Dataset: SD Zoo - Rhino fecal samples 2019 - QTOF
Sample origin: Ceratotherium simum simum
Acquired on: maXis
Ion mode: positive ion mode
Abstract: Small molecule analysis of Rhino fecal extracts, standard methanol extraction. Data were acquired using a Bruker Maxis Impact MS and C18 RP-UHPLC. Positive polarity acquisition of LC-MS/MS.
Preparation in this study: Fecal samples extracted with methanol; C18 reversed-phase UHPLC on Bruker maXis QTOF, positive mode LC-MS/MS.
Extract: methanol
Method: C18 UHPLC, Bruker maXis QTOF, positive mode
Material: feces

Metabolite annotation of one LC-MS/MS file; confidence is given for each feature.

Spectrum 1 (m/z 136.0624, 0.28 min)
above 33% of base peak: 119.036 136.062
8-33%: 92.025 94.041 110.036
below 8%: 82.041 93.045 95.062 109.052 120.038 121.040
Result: Formula C5H5N5, ion [M+H]+. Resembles Adenine (Nc1ncnc2[nH]cnc12) but not peak for peak; possibly an isomer. Compound class: Imidazopyrimidines.
Assigned peaks: 136.062 = C5H6N5+ precursor; 119.036 = C5H3N4+ loss of NH3; 109.052 = C4H5N4+ loss of HCN; 94.041 = C4H4N3+ loss of CH2N2; 92.025 = C4H2N3+ loss of CH4N2; 82.041 = C3H4N3+ loss of C2H2N2

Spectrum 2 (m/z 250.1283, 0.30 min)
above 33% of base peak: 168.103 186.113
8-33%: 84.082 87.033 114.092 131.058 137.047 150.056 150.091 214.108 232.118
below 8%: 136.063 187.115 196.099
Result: Likely formula C10H19NO6 ([M+H]+, ion C10H20NO6+). Class: Carboxylic acids and derivatives.
Assigned peaks: 232.118 = C10H18NO5+ loss of H2O; 214.108 = C10H16NO4+ loss of 2 H2O; 196.099 = C10H14NO3+ loss of 3 H2O; 186.113 = C9H16NO3+ loss of CH2O2 + H2O; 168.103 = C9H14NO2+ loss of CH6O4; 150.056 = C8H8NO2+; 114.092 = C6H12NO+; 84.082 = C5H10N+
Candidates for C10H19NO6 [M+H]+, with the chance of each: CC(C)C(NCC(=O)C(O)C(O)CO)C(=O)O 0.30; O=C(O)CCCCNCC1(O)OCC(O)C1O 0.08; something else 0.62

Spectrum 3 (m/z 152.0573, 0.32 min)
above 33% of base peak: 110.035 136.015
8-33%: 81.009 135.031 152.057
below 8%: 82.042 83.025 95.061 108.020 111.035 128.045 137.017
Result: Ion formula C5H6N5O+; adduct and structure open.
Assigned peaks: 152.057 = C5H6N5O+ precursor; 135.031 = C5H3N4O+ loss of NH3; 110.035 = C4H4N3O+ loss of CH2N2; 108.020 = C4H2N3O+ loss of CH4N2; 81.009 = C3HN2O+ loss of C2H5N3

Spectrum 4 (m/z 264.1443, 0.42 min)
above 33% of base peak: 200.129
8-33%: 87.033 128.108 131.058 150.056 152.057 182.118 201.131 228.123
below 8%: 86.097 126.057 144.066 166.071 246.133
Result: Likely formula C11H21NO6 ([M+H]+, ion C11H22NO6+). Class: Carboxylic acids and derivatives.
Assigned peaks: 228.123 = C11H18NO4+ loss of 2 H2O; 200.129 = C10H18NO3+ loss of CH2O2 + H2O; 182.118 = C10H16NO2+ loss of CH6O4; 166.071 = C5H12NO5+ loss of C6H10O; 152.057 = C4H10NO5+; 150.056 = C8H8NO2+; 144.066 = C6H10NO3+; 128.108 = C7H14NO+; 126.057 = C6H8NO2+; 86.097 = C5H12N+
Candidates for C11H21NO6 [M+H]+, with the chance of each: CC(C)CC(NCC(=O)C(O)C(O)CO)C(=O)O 0.12; CC(C)CC(NCC1(O)OCC(O)C1O)C(=O)O (in silico) 0.11; something else 0.77

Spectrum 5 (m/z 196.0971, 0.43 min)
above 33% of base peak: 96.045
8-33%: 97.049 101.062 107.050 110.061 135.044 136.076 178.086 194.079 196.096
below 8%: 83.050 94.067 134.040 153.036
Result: Ion formula C10H14NO3+; adduct and structure open.
Assigned peaks: 196.096 = C10H14NO3+ precursor; 136.076 = C8H10NO+ loss of C2H4O2; 135.044 = C8H7O2+ loss of C2H7NO; 110.061 = C6H8NO+ loss of C4H6O2; 107.050 = C7H7O+ loss of C3H7NO2; 96.045 = C5H6NO+; 94.067 = C6H8N+; 83.050 = C5H7O+

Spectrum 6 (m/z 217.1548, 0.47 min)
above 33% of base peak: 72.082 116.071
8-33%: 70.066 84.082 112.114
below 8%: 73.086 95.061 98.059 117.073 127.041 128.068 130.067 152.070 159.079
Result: Likely formula C10H20N2O3 ([M+H]+, ion C10H21N2O3+). Class: Carboxylic acids and derivatives.
Assigned peaks: 159.079 = C6H11N2O3+ loss of C4H10; 116.071 = C5H10NO2+; 112.114 = C7H14N+; 95.061 = C5H7N2+; 84.082 = C5H10N+; 72.082 = C4H10N+; 70.066 = C4H8N+
Candidates for C10H20N2O3 [M+H]+, with the chance of each: Valylvaline, CC(C)C(N)C(=O)NC(C(=O)O)C(C)C 0.16; something else 0.84

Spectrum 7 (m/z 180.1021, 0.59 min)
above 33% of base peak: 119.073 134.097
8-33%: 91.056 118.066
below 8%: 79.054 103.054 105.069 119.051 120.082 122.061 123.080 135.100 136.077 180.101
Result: Likely formula C10H13NO2 ([M+H]+, ion C10H14NO2+).
Assigned peaks: 180.101 = C10H14NO2+ precursor; 136.077 = C8H10NO+ loss of C2H4O; 134.097 = C9H12N+ loss of CH2O2; 120.082 = C8H10N+ loss of C2H4O2; 119.073 = C8H9N+•; 118.066 = C8H8N+ loss of C2H6O2; 105.069 = C8H9+ loss of C2H5NO2; 103.054 = C8H7+ loss of C2H7NO2
Candidates for C10H13NO2 [M+H]+, with the chance of each: N-Methylphenylalanine, CNC(Cc1ccccc1)C(=O)O 0.46; something else 0.54

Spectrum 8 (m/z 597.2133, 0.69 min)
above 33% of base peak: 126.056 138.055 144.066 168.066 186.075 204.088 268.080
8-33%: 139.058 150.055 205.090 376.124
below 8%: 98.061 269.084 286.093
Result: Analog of (NAG)(DAM)-None (CC(=O)NC1C(OC2C(COC(C)=O)OC(O)C(NC(C)=O)C2OC(C)C(=O)O)OC(CO)C(O)C1O); mass difference +58.0055, +C2H2O2. (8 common, 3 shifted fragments) Ion C23H37N2O16+, neutral C23H36N2O16. The formula is firmer than the structure.
Assigned peaks: 376.124 = C15H22NO10+; 286.093 = C12H16NO7+; 204.088 = C8H14NO5+; 168.066 = C8H10NO3+; 150.055 = C8H8NO2+; 144.066 = C6H10NO3+; 138.055 = C7H8NO2+; 126.056 = C6H8NO2+

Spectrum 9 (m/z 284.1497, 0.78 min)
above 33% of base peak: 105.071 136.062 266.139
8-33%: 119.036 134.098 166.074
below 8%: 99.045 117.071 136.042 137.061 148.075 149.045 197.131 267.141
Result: Ion formula C14H22NO5+; adduct and structure open.
Assigned peaks: 266.139 = C14H20NO4+ loss of H2O; 149.045 = C5H9O5+; 136.062 = C4H10NO4+; 134.098 = C9H12N+; 117.071 = C9H9+; 105.071 = C8H9+; 99.045 = C5H7O2+

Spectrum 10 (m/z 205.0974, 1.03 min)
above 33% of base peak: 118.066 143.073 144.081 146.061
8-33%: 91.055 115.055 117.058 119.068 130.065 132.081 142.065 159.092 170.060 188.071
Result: Level 2: Tryptophan | C11H12N2O2 | [M+H]+ | NC(Cc1c[nH]c2ccccc12)C(=O)O.
Assigned peaks: 188.071 = C11H10NO2+ loss of NH3; 170.060 = C11H8NO+ loss of H2O + NH3; 159.092 = C10H11N2+ tryptophan immonium; 146.061 = C9H8NO+ loss of C2H5NO; 144.081 = C10H10N+ loss of CH3NO2; 143.073 = C10H9N+•; 142.065 = C10H8N+ loss of CH5NO2; 132.081 = C9H10N+ from *Cc1c[nH]c2ccccc12; 130.065 = C9H8N+ indolylmethyl (quinolinium); 118.066 = C8H8N+ from *c1c[nH]c2ccccc12; 117.058 = C8H7N+•; 115.055 = C9H7+ loss of C2H6N2O2; 91.055 = C7H7+

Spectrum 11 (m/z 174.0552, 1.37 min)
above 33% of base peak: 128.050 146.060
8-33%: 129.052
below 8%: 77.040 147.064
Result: Ion formula C10H8NO2+; adduct and structure open.
Assigned peaks: 146.060 = C9H8NO+ loss of CO; 128.050 = C9H6N+ loss of CH2O2
Candidates for C10H9NO3 [M+H-H2O]+, with the chance of each: (2-oxo-2,3-dihydro-1H-indol-3-yl)acetic acid, O=C(O)CC1C(O)=Nc2ccccc21 0.30; something else 0.70

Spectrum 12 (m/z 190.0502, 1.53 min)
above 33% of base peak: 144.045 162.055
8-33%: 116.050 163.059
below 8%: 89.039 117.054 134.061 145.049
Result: C10H7NO3, seen as [M+H]+. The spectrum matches Kynurenic acid, O=C(O)c1cc(=O)c2ccccc2[nH]1 (MSI level 2). Could also be 1-oxo-1,2-dihydroisoquinoline-3-carboxylic acid (O=C(O)c1cc2ccccc2c(=O)[nH]1). Class: Quinolines and derivatives.
Assigned peaks: 162.055 = C9H8NO2+ loss of CO; 144.045 = C9H6NO+ loss of CH2O2; 134.061 = C8H8NO+ loss of C2O2; 116.050 = C8H6N+ loss of C2H2O3; 89.039 = C7H5+

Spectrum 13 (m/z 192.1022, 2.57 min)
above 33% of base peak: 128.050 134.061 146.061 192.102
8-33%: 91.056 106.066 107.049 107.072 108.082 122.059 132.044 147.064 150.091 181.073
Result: Ion formula C11H14NO2+; adduct and structure open.
Assigned peaks: 192.102 = C11H14NO2+ precursor; 146.061 = C9H8NO+ loss of C2H6O; 134.061 = C8H8NO+ loss of C3H6O; 128.050 = C9H6N+ loss of C2H8O2; 108.082 = C7H10N+ loss of C4H4O2; 107.049 = C7H7O+ loss of C4H7NO; 106.066 = C7H8N+ loss of C4H6O2

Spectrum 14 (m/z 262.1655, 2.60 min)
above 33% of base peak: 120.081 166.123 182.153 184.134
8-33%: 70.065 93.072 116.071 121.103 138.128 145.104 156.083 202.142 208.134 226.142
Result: Likely formula C12H23NO5 ([M+H]+, ion C12H24NO5+).
Assigned peaks: 208.134 = C12H18NO2+ loss of 3 H2O; 184.134 = C10H18NO2+ loss of C2H6O3; 138.128 = C9H16N+; 120.081 = C8H10N+; 116.071 = C5H10NO2+; 70.065 = C4H8N+

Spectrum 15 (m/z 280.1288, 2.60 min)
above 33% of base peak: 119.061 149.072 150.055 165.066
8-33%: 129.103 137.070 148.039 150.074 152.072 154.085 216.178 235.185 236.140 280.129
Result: Ion formula C13H18N3O4+; adduct and structure open.
Assigned peaks: 280.129 = C13H18N3O4+ precursor; 236.140 = C12H18N3O2+ loss of CO2; 165.066 = C8H9N2O2+; 152.072 = C8H10NO2+; 150.055 = C8H8NO2+; 149.072 = C8H9N2O+; 148.039 = C8H6NO2+; 129.103 = C6H13N2O+; 119.061 = C7H7N2+
Candidates for C13H17N3O4 [M+H]+, with the chance of each: Cc1ncc(CO)c(C=NN2CCCC2C(=O)O)c1O (in silico) 0.12; something else 0.88

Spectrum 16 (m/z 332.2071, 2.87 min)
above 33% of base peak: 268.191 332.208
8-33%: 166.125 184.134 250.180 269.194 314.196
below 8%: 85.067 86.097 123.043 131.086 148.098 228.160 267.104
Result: Likely formula C16H29NO6 ([M+H]+, ion C16H30NO6+).
Assigned peaks: 332.208 = C16H30NO6+ precursor; 268.191 = C15H26NO3+ loss of CH2O2 + H2O; 250.180 = C15H24NO2+ loss of CH6O4; 228.160 = C12H22NO3+; 184.134 = C10H18NO2+; 166.125 = C10H16NO+; 148.098 = C6H14NO3+

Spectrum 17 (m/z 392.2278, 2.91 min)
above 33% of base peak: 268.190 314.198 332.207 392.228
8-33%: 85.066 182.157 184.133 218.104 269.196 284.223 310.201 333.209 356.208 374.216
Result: Likely formula C18H33NO8 ([M+H]+, ion C18H34NO8+).
Assigned peaks: 392.228 = C18H34NO8+ precursor; 356.208 = C18H30NO6+ loss of 2 H2O; 332.207 = C16H30NO6+ loss of C2H4O2; 314.198 = C16H28NO5+ loss of C2H6O3; 284.223 = C16H30NO3+; 218.104 = C9H16NO5+; 85.066 = C5H9O+

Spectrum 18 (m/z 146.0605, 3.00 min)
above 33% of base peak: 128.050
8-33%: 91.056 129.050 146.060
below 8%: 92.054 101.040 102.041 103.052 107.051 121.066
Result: Ion formula C9H8NO+; adduct and structure open. Class: Isoquinolines and derivatives.
Assigned peaks: 146.060 = C9H8NO+ precursor; 128.050 = C9H6N+ loss of H2O

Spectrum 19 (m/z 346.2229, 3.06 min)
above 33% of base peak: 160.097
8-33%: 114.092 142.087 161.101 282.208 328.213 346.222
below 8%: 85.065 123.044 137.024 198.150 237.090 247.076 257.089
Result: Tentative composition C17H32NO6+.
Assigned peaks: 346.222 = C17H32NO6+ precursor; 328.213 = C17H30NO5+ loss of H2O; 282.208 = C16H28NO3+ loss of CH2O2 + H2O; 198.150 = C11H20NO2+; 160.097 = C7H14NO3+; 142.087 = C7H12NO2+; 137.024 = C7H5O3+; 114.092 = C6H12NO+; 85.065 = C5H9O+

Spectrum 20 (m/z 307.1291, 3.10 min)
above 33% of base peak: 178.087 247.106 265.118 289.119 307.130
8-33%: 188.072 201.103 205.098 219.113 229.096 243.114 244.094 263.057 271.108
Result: Ion formula C15H19N2O5+; adduct and structure open.
Assigned peaks: 307.130 = C15H19N2O5+ precursor; 289.119 = C15H17N2O4+ loss of H2O; 271.108 = C15H15N2O3+ loss of 2 H2O; 243.114 = C14H15N2O2+ loss of CH2O2 + H2O; 229.096 = C10H15NO5+•; 205.098 = C11H13N2O2+; 201.103 = C12H13N2O+; 188.072 = C11H10NO2+; 178.087 = C10H12NO2+

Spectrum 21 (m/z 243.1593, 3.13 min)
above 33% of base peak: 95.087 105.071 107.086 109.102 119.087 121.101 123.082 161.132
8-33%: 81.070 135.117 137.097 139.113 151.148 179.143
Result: Ion formula C13H23O4+; adduct and structure open.
Assigned peaks: 179.143 = C12H19O+ loss of CH2O2 + H2O; 151.148 = C11H19+ loss of C2H4O4; 139.113 = C9H15O+; 137.097 = C9H13O+; 135.117 = C10H15+; 123.082 = C8H11O+; 121.101 = C9H13+; 119.087 = C9H11+; 109.102 = C8H13+; 107.086 = C8H11+; 105.071 = C8H9+; 95.087 = C7H11+; 81.070 = C6H9+

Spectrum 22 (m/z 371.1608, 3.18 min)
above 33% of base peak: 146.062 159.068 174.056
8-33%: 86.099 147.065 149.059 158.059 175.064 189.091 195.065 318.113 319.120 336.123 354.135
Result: Ion formula C20H23N2O5+; adduct and structure open.
Assigned peaks: 354.135 = C20H20NO5+ loss of NH3; 336.123 = C20H18NO4+ loss of H2O + NH3; 318.113 = C20H16NO3+ loss of 2 H2O + NH3; 195.065 = C10H11O4+; 189.091 = C12H13O2+; 175.064 = C10H9NO2+•; 174.056 = C10H8NO2+; 159.068 = C10H9NO+•; 146.062 = C9H8NO+

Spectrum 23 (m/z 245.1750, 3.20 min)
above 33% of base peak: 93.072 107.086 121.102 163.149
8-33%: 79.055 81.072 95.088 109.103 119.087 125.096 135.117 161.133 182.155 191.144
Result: Ion formula C13H25O4+; adduct and structure open. Class: Prenol lipids.
Assigned peaks: 191.144 = C13H19O+ loss of 3 H2O; 163.149 = C12H19+ loss of CH6O4; 161.133 = C12H17+ loss of CH8O4; 135.117 = C10H15+; 125.096 = C8H13O+; 121.102 = C9H13+; 119.087 = C9H11+; 109.103 = C8H13+; 107.086 = C8H11+; 93.072 = C7H9+; 79.055 = C6H7+

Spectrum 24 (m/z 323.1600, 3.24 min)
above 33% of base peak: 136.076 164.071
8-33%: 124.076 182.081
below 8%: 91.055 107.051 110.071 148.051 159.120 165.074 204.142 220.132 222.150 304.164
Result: Ion formula C16H23N2O5+; adduct and structure open.
Assigned peaks: 222.150 = C13H20NO2+; 182.081 = C9H12NO3+; 164.071 = C9H10NO2+; 136.076 = C8H10NO+; 124.076 = C7H10NO+; 91.055 = C7H7+

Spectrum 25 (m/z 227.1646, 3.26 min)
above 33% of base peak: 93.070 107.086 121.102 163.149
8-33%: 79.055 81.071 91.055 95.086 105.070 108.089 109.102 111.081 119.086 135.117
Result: Ion formula C13H23O3+; adduct and structure open.
Assigned peaks: 163.149 = C12H19+ loss of CH2O2 + H2O; 135.117 = C10H15+ loss of C3H8O3; 121.102 = C9H13+; 119.086 = C9H11+; 111.081 = C7H11O+; 109.102 = C8H13+; 107.086 = C8H11+; 105.070 = C8H9+; 95.086 = C7H11+; 93.070 = C7H9+; 91.055 = C7H7+; 81.071 = C6H9+; 79.055 = C6H7+

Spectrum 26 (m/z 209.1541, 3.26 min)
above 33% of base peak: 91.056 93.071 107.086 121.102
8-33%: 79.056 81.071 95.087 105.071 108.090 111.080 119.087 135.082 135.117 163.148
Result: Ion formula C13H21O2+; adduct and structure open.
Assigned peaks: 135.117 = C10H15+ loss of C3H6O2; 135.082 = C9H11O+ loss of C4H10O; 121.102 = C9H13+ loss of C4H8O2; 119.087 = C9H11+ loss of C4H10O2; 111.080 = C7H11O+ loss of C6H10O; 107.086 = C8H11+; 105.071 = C8H9+; 95.087 = C7H11+; 93.071 = C7H9+; 91.056 = C7H7+; 81.071 = C6H9+; 79.056 = C6H7+

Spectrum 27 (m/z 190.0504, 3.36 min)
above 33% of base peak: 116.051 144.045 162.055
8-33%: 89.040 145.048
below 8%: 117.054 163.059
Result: [M+H]+ of Kynurenic acid (C10H7NO3); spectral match. O=C(O)c1cc(=O)c2ccccc2[nH]1.
Assigned peaks: 162.055 = C9H8NO2+ loss of CO; 144.045 = C9H6NO+ loss of CH2O2; 116.051 = C8H6N+ loss of C2H2O3; 89.040 = C7H5+

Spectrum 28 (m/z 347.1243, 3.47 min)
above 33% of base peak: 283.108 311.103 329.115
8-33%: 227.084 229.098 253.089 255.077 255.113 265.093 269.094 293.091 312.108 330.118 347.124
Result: Likely formula C17H18N2O6 ([M+H]+, ion C17H19N2O6+).
Assigned peaks: 347.124 = C17H19N2O6+ precursor; 329.115 = C17H17N2O5+ loss of H2O; 311.103 = C17H15N2O4+ loss of 2 H2O; 293.091 = C14H15NO6+•; 283.108 = C16H15N2O3+ loss of CH2O2 + H2O; 269.094 = C15H13N2O3+ loss of C2H6O3; 255.077 = C14H11N2O3+ loss of C3H8O3; 253.089 = C16H13O3+ loss of CH6N2O3; 229.098 = C13H13N2O2+; 227.084 = C13H11N2O2+

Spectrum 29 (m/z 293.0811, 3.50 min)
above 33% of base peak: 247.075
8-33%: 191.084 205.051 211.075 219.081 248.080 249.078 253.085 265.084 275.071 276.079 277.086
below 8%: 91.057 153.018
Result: Ion formula C18H13O4+; adduct and structure open.
Assigned peaks: 276.079 = C18H12O3+•; 275.071 = C18H11O3+ loss of H2O; 247.075 = C17H11O2+ loss of CH2O2; 219.081 = C16H11O+ loss of C2H2O3; 205.051 = C11H9O4+ loss of C7H4; 153.018 = C7H5O4+
Candidates for C18H12O4 [M+H]+, with the chance of each: 2,3-bis(4-hydroxyphenyl)cyclohexa-2,5-diene-1,4-dione, O=C1C=CC(=O)C(c2ccc(O)cc2)=C1c1ccc(O)cc1 0.06; 4,5,9-trihydroxy-2-methylbenzo[b]fluoren-10-one, Cc1cc(O)c2c(c1)C=C1C(=O)c3c(O)cccc3C(O)=C12 0.04; something else 0.90

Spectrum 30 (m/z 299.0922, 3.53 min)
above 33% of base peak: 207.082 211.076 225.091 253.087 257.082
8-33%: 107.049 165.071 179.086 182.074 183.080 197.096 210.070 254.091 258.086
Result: Ion formula C17H15O5+; adduct and structure open.
Assigned peaks: 257.082 = C15H13O4+ loss of C2H2O; 253.087 = C16H13O3+ loss of CH2O2; 225.091 = C15H13O2+ loss of C2H2O3; 211.076 = C14H11O2+ loss of C3H4O3; 210.070 = C14H10O2+•; 207.082 = C15H11O+ loss of C2H4O4; 197.096 = C14H13O+; 182.074 = C13H10O+•; 179.086 = C14H11+; 165.071 = C13H9+; 107.049 = C7H7O+

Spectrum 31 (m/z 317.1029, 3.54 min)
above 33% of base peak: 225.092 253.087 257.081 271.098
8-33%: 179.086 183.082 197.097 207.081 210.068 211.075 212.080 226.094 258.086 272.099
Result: Likely formula C17H16O6 ([M+H]+, ion C17H17O6+).
Assigned peaks: 271.098 = C16H15O4+ loss of CH2O2; 257.081 = C15H13O4+ loss of C2H4O2; 253.087 = C16H13O3+ loss of CH2O2 + H2O; 225.092 = C15H13O2+ loss of C2H4O4; 211.075 = C14H11O2+; 210.068 = C14H10O2+•; 207.081 = C15H11O+; 197.097 = C14H13O+; 183.082 = C13H11O+; 179.086 = C14H11+
Candidates for C17H16O6 [M+H]+, with the chance of each: O=C(O)Cc1cc(Cc2ccc(O)c(CC(=O)O)c2)ccc1O 0.08; O=C(O)CCc1ccc(O)c(-c2cc(CC(=O)O)ccc2O)c1 (in silico) 0.03; something else 0.89

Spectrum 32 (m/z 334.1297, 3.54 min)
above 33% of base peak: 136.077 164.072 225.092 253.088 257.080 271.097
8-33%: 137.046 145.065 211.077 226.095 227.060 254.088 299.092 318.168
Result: Ion formula C17H20NO6+; adduct and structure open. This ion alone may not settle the call.
Assigned peaks: 299.092 = C17H15O5+ loss of H2O + NH3; 271.097 = C16H15O4+ loss of CH5NO2; 253.088 = C16H13O3+ loss of CH7NO3; 227.060 = C13H9NO3+•; 225.092 = C15H13O2+; 211.077 = C14H11O2+; 164.072 = C9H10NO2+; 145.065 = C10H9O+

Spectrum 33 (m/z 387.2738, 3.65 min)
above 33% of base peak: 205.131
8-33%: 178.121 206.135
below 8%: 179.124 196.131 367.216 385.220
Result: Ion formula C20H36N4NaO2+; adduct and structure open.
Assigned peaks: 205.131 = C10H18N2NaO+; 178.121 = C9H17NNaO+
